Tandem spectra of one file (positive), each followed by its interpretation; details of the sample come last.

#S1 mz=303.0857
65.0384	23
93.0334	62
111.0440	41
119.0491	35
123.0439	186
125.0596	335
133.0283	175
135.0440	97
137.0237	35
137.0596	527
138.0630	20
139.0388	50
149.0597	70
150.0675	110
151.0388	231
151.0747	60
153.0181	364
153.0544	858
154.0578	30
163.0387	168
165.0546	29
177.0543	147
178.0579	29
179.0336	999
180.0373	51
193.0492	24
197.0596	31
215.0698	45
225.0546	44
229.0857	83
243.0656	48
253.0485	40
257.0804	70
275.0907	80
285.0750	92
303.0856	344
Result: Composition C16H15O6+; not identified further. Retention time: 553 s.
Peaks: 93.0334: C6H5O+; 111.0440: C6H7O2+; 123.0439: C7H7O2+; 125.0596: C7H9O2+; 133.0283: C8H5O2+; 135.0440: C8H7O2+; 137.0596: C8H9O2+; 139.0388: C7H7O3+; 149.0597: C9H9O2+; 150.0675: C9H10O2+•; 151.0388: C8H7O3+; 151.0747: C9H11O2+; 153.0181: C7H5O4+; 153.0544: C8H9O3+; 163.0387: C9H7O3+; 177.0543: C10H9O3+; 179.0336: C9H7O4+; 215.0698: C13H11O3+ (loss of C3H4O3); 225.0546: C14H9O3+ (loss of C2H6O3); 229.0857: C14H13O3+ (loss of C2H2O3); 243.0656: C14H11O4+ (loss of C2H4O2); 257.0804: C15H13O4+ (loss of CH2O2); 275.0907: C15H15O5+ (loss of CO); 285.0750: C16H13O5+ (loss of H2O); 303.0856: C16H15O6+ precursor

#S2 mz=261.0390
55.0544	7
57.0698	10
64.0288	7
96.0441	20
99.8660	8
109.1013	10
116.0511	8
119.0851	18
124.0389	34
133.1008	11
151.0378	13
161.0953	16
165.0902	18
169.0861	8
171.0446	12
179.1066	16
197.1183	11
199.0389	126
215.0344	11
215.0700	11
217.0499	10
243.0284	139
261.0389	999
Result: Likely formula C13H8O6 ([M+H]+, ion C13H9O6+). Retention time: 553 s.
Peaks: 171.0446: C11H7O2+ (loss of C2H2O4); 199.0389: C12H7O3+ (loss of CH2O3); 215.0344: C12H7O4+ (loss of CH2O2); 217.0499: C12H9O4+ (loss of CO2); 243.0284: C13H7O5+ (loss of H2O); 261.0389: C13H9O6+ precursor

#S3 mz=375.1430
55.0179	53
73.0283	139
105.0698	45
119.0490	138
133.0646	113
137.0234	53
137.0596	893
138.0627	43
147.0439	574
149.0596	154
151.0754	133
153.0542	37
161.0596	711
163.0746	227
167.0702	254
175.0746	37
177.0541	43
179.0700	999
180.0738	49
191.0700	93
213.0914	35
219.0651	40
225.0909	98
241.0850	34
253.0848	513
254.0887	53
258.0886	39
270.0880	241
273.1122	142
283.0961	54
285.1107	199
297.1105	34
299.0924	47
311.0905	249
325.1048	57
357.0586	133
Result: Composition C20H23O7+; not identified further. Retention time: 553 s.
Ranked candidates for C20H22O7 [M+H]+: COc1cc(C2Oc3c(OC)cc(C(=O)CCO)cc3C2CO)ccc1O (18%); COc1cc(C2Oc3cc(C=CCO)cc(OC)c3OC2CO)ccc1O (3%); none of these (79%)
Peaks: 55.0179: C3H3O+; 73.0283: C3H5O2+; 105.0698: C8H9+; 119.0490: C8H7O+; 133.0646: C9H9O+; 137.0234: C7H5O3+; 137.0596: C8H9O2+; 147.0439: C9H7O2+; 149.0596: C9H9O2+; 151.0754: C9H11O2+; 161.0596: C10H9O2+; 163.0746: C10H11O2+; 167.0702: C9H11O3+; 177.0541: C10H9O3+; 179.0700: C10H11O3+; 191.0700: C11H11O3+; 219.0651: C12H11O4+; 225.0909: C15H13O2+; 253.0848: C16H13O3+; 270.0880: C16H14O4+•; 273.1122: C16H17O4+; 283.0961: C17H15O4+ (loss of C3H8O3); 285.1107: C17H17O4+ (loss of C3H6O3); 311.0905: C18H15O5+ (loss of C2H8O2)

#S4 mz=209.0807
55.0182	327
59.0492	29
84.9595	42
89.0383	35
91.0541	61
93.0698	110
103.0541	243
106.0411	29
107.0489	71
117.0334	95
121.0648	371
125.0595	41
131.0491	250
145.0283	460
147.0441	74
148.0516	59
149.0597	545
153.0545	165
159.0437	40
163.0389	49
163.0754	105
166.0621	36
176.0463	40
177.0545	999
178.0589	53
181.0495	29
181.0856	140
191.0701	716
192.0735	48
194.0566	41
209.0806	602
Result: Sinapaldehyde, C11H12O4, [M+H]+, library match (level 2). SMILES COc1cc(C=CC=O)cc(OC)c1O. Belongs to Benzenoids / Phenols. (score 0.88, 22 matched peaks). Retention time: 553 s.
Peaks: 55.0182: C3H3O+; 89.0383: C7H5+; 91.0541: C7H7+ benzyl/tropylium; 93.0698: C7H9+; 103.0541: C8H7+; 107.0489: C7H7O+; 117.0334: C8H5O+ (loss of C3H8O3); 121.0648: C8H9O+ (loss of C3H4O3); 131.0491: C9H7O+ (loss of C2H6O3); 145.0283: C9H5O2+ (loss of C2H8O2); 147.0441: C9H7O2+ coumaroyl acylium; 149.0597: C9H9O2+ (loss of C2H4O2); 153.0545: C8H9O3+ (piece *c1cc(OC)c(O)c(OC)c1); 159.0437: C10H7O2+ (loss of CH6O2); 177.0545: C10H9O3+ feruloyl acylium; 191.0701: C11H11O3+ (loss of H2O); 209.0806: C11H13O4+ precursor

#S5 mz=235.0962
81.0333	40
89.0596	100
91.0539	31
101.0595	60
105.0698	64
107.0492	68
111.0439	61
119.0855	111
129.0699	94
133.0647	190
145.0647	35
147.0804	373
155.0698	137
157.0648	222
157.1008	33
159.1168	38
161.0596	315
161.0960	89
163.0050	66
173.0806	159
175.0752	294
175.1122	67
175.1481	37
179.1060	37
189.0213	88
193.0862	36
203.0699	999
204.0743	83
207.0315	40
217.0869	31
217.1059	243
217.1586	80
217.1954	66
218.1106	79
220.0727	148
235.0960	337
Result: Composition C13H15O4+; not identified further. Retention time: 554 s.
Peaks: 81.0333: C5H5O+; 89.0596: C4H9O2+; 101.0595: C5H9O2+; 105.0698: C8H9+; 107.0492: C7H7O+; 111.0439: C6H7O2+; 119.0855: C9H11+; 129.0699: C10H9+; 133.0647: C9H9O+; 147.0804: C10H11O+ (loss of C3H4O3); 155.0698: C8H11O3+ (loss of C5H4O); 157.0648: C11H9O+ (loss of C2H6O3); 161.0596: C10H9O2+ (loss of C3H6O2); 161.0960: C11H13O+ (loss of C2H2O3); 175.0752: C11H11O2+ (loss of C2H4O2); 203.0699: C12H11O3+ (loss of CH4O); 220.0727: C12H12O4+•; 235.0960: C13H15O4+ precursor

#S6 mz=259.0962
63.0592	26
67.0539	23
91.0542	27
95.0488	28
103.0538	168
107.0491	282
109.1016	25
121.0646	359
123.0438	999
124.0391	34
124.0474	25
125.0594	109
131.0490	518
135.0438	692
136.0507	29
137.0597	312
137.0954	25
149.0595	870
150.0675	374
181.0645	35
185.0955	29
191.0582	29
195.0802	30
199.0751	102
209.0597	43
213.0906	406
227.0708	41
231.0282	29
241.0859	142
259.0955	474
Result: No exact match. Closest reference: butein, O=C(C=Cc1ccc(O)c(O)c1)c1ccc(O)cc1O ([M+H]+ 273.0757), shifted by -13.9793 (+H2 -O). Ion C15H15O4+, neutral C15H14O4. The scaffold is a hypothesis. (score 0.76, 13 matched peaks). Retention time: 555 s.
Peaks: 67.0539: C5H7+; 95.0488: C6H7O+; 103.0538: C8H7+; 107.0491: C7H7O+; 121.0646: C8H9O+; 123.0438: C7H7O2+; 125.0594: C7H9O2+; 131.0490: C9H7O+; 135.0438: C8H7O2+; 149.0595: C9H9O2+; 181.0645: C13H9O+ (loss of C2H6O3); 185.0955: C13H13O+ (loss of C2H2O3); 195.0802: C14H11O+ (loss of CH2O2 + H2O); 199.0751: C13H11O2+ (loss of C2H4O2); 209.0597: C14H9O2+ (loss of CH6O2); 213.0906: C14H13O2+ (loss of CH2O2); 227.0708: C14H11O3+ (loss of CH4O); 241.0859: C15H13O3+ (loss of H2O); 259.0955: C15H15O4+ precursor

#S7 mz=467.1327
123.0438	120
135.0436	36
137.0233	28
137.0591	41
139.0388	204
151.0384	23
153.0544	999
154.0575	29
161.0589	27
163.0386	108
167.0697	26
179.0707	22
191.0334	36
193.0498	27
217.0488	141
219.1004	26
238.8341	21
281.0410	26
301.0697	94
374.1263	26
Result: Composition C25H23O9+; not identified further. Retention time: 555 s.
Peaks: 123.0438: C7H7O2+; 137.0591: C8H9O2+; 139.0388: C7H7O3+; 153.0544: C8H9O3+; 163.0386: C9H7O3+; 217.0488: C12H9O4+; 301.0697: C16H13O6+

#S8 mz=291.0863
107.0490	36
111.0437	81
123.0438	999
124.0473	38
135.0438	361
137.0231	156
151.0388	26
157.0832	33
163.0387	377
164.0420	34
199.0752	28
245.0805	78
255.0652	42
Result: Likely formula C15H14O6 ([M+H]+, ion C15H15O6+). Retention time: 556 s.
Ranked candidates for C15H14O6 [M+H]+: 3,4,2',4',alpha-Pentahydroxydihydrochalcone, O=C(c1ccc(O)cc1O)C(O)Cc1ccc(O)c(O)c1 (21%); none of these (79%)
Peaks: 111.0437: C6H7O2+; 123.0438: C7H7O2+; 135.0438: C8H7O2+; 137.0231: C7H5O3+; 163.0387: C9H7O3+; 245.0805: C14H13O4+ (loss of CH2O2); 255.0652: C15H11O4+ (loss of 2 H2O)

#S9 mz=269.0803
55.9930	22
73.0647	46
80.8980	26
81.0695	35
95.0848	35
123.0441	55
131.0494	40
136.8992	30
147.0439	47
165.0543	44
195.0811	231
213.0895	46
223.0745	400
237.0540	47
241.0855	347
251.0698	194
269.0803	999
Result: Composition C16H13O4+; not identified further. Retention time: 557 s.
Ranked candidates for C16H14O5 [M+H-H2O]+: Brazilin, Oc1ccc2c(c1)OCC1(O)Cc3cc(O)c(O)cc3C21 (30%); none of these (70%)
Peaks: 123.0441: C7H7O2+; 131.0494: C9H7O+; 147.0439: C9H7O2+; 165.0543: C9H9O3+; 195.0811: C14H11O+ (loss of C2H2O3); 223.0745: C15H11O2+ (loss of CH2O2); 237.0540: C15H9O3+ (loss of CH4O); 241.0855: C15H13O3+ (loss of CO); 251.0698: C16H11O3+ (loss of H2O); 269.0803: C16H13O4+ precursor

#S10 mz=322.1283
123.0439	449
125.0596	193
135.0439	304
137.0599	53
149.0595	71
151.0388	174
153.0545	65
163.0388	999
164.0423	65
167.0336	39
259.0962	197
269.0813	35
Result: Likely formula C16H16O6 ([M+NH4]+, ion C16H20NO6+). Retention time: 558 s.
Peaks: 123.0439: C7H7O2+; 125.0596: C7H9O2+; 135.0439: C8H7O2+; 137.0599: C8H9O2+; 149.0595: C9H9O2+; 151.0388: C8H7O3+; 153.0545: C8H9O3+; 163.0388: C9H7O3+; 259.0962: C15H15O4+ (loss of CH5NO2)

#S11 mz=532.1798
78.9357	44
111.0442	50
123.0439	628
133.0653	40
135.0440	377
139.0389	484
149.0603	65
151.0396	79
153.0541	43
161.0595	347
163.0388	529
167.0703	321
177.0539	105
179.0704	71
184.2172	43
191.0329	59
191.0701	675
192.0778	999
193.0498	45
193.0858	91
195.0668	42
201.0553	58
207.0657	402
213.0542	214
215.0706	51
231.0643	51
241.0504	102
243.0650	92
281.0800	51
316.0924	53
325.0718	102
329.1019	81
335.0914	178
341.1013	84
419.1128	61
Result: Likely formula C26H26O11 ([M+NH4]+, ion C26H30NO11+). Retention time: 559 s.
Peaks: 111.0442: C6H7O2+; 123.0439: C7H7O2+; 135.0440: C8H7O2+; 139.0389: C7H7O3+; 149.0603: C9H9O2+; 151.0396: C8H7O3+; 153.0541: C8H9O3+; 161.0595: C10H9O2+; 163.0388: C9H7O3+; 167.0703: C9H11O3+; 177.0539: C10H9O3+; 179.0704: C10H11O3+; 191.0329: C10H7O4+; 191.0701: C11H11O3+; 192.0778: C11H12O3+•; 193.0498: C10H9O4+; 193.0858: C11H13O3+; 201.0553: C12H9O3+; 207.0657: C11H11O4+; 213.0542: C13H9O3+; 215.0706: C13H11O3+; 231.0643: C13H11O4+; 243.0650: C14H11O4+; 281.0800: C17H13O4+; 329.1019: C18H17O6+; 335.0914: C20H15O5+; 341.1013: C19H17O6+; 419.1128: C24H19O7+

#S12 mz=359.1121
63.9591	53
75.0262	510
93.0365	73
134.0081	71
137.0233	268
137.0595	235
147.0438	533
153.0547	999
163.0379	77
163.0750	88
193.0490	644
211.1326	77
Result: Composition C19H19O7+; not identified further. Retention time: 562 s.
Peaks: 137.0233: C7H5O3+; 137.0595: C8H9O2+; 147.0438: C9H7O2+; 153.0547: C8H9O3+; 163.0379: C9H7O3+; 163.0750: C10H11O2+; 193.0490: C10H9O4+

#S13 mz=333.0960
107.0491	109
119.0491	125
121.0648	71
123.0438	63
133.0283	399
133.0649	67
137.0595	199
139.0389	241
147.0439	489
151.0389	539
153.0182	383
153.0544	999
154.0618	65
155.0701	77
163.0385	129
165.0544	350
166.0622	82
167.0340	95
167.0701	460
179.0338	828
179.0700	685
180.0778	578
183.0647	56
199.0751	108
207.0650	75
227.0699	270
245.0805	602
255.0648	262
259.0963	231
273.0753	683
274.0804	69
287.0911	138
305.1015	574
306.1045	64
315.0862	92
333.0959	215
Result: Composition C17H17O7+; not identified further. Retention time: 563 s.
Peaks: 107.0491: C7H7O+; 119.0491: C8H7O+; 121.0648: C8H9O+; 123.0438: C7H7O2+; 133.0283: C8H5O2+; 133.0649: C9H9O+; 137.0595: C8H9O2+; 139.0389: C7H7O3+; 147.0439: C9H7O2+; 151.0389: C8H7O3+; 153.0182: C7H5O4+; 153.0544: C8H9O3+; 155.0701: C8H11O3+; 163.0385: C9H7O3+; 165.0544: C9H9O3+; 167.0340: C8H7O4+; 167.0701: C9H11O3+; 179.0338: C9H7O4+; 179.0700: C10H11O3+; 180.0778: C10H12O3+•; 183.0647: C9H11O4+; 199.0751: C13H11O2+; 207.0650: C11H11O4+; 227.0699: C14H11O3+; 245.0805: C14H13O4+ (loss of C3H4O3); 255.0648: C15H11O4+ (loss of C2H6O3); 259.0963: C15H15O4+ (loss of C2H2O3); 273.0753: C15H13O5+ (loss of C2H4O2); 287.0911: C16H15O5+ (loss of CH2O2); 305.1015: C16H17O6+ (loss of CO); 315.0862: C17H15O6+ (loss of H2O); 333.0959: C17H17O7+ precursor

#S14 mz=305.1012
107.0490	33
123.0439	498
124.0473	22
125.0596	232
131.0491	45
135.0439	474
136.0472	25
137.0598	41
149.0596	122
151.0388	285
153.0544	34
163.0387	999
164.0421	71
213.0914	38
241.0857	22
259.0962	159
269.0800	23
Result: Composition C16H17O6+; not identified further. May be an in-source fragment of S13. Retention time: 563 s.
Peaks: 123.0439: C7H7O2+; 125.0596: C7H9O2+; 131.0491: C9H7O+; 135.0439: C8H7O2+; 137.0598: C8H9O2+; 149.0596: C9H9O2+; 151.0388: C8H7O3+; 163.0387: C9H7O3+; 259.0962: C15H15O4+ (loss of CH2O2)

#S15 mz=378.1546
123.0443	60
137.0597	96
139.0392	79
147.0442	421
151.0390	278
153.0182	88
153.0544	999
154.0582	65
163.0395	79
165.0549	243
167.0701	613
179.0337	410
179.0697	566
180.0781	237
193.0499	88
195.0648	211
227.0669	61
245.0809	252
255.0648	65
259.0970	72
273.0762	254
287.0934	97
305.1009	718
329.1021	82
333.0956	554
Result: Tentative composition C19H24NO7+. Retention time: 564 s.
Peaks: 123.0443: C7H7O2+; 137.0597: C8H9O2+; 139.0392: C7H7O3+; 147.0442: C9H7O2+; 151.0390: C8H7O3+; 153.0182: C7H5O4+; 153.0544: C8H9O3+; 163.0395: C9H7O3+; 165.0549: C9H9O3+; 167.0701: C9H11O3+; 179.0337: C9H7O4+; 179.0697: C10H11O3+; 180.0781: C10H12O3+•; 193.0499: C10H9O4+; 195.0648: C10H11O4+; 245.0809: C14H13O4+; 259.0970: C15H15O4+; 273.0762: C15H13O5+; 305.1009: C16H17O6+ (loss of C3H7NO); 329.1021: C18H17O6+ (loss of CH7NO); 333.0956: C17H17O7+ (loss of C2H7N)

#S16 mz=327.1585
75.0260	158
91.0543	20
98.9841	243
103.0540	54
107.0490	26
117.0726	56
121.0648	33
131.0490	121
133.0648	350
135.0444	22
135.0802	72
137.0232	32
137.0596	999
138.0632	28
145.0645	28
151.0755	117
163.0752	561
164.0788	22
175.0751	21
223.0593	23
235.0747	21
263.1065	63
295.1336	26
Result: Composition C20H23O4+; not identified further. Retention time: 565 s.
Ranked candidates: Secoisolariciresinol, COc1cc(CC(CO)C(CO)Cc2ccc(O)c(OC)c2)ccc1O as [M+H-2H2O]+ (30%); COc1ccc2c(c1)CC(C1COc3ccc(OC)cc3C1)CO2 as [M+H]+ (3%); none of these (67%)
Peaks: 103.0540: C8H7+; 131.0490: C9H7O+; 133.0648: C9H9O+; 135.0802: C9H11O+; 137.0596: C8H9O2+; 151.0755: C9H11O2+; 163.0752: C10H11O2+; 263.1065: C18H15O2+ (loss of C2H8O2)

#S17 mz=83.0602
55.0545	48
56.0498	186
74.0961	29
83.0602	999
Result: Likely formula C4H6N2 ([M+H]+, ion C4H7N2+). Retention time: 567 s.
Ranked candidates for C4H6N2 [M+H]+: Fomepizole, Cc1cn[nH]c1 (38%); 4-methylimidazole, Cc1cnc[nH]1 (7%); none of these (55%)
Peaks: 56.0498: C3H6N+ (loss of HCN); 83.0602: C4H7N2+ precursor

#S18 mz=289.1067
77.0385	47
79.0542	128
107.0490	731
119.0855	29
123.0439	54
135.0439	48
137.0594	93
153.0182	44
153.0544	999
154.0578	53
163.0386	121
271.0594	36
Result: Likely formula C16H16O5 ([M+H]+, ion C16H17O5+). Retention time: 568 s.
Peaks: 77.0385: C6H5+; 79.0542: C6H7+; 107.0490: C7H7O+; 123.0439: C7H7O2+; 135.0439: C8H7O2+; 137.0594: C8H9O2+; 153.0182: C7H5O4+; 153.0544: C8H9O3+; 163.0386: C9H7O3+

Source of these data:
Organisms in the study include: Bacteria, Fungi
Mass spectrometer: Q Exactive Plus
Method: reverse phase LC-MS/MS, Q Exactive Plus
Material: wood shavings extract
Extract: 50% methanol soak
Project: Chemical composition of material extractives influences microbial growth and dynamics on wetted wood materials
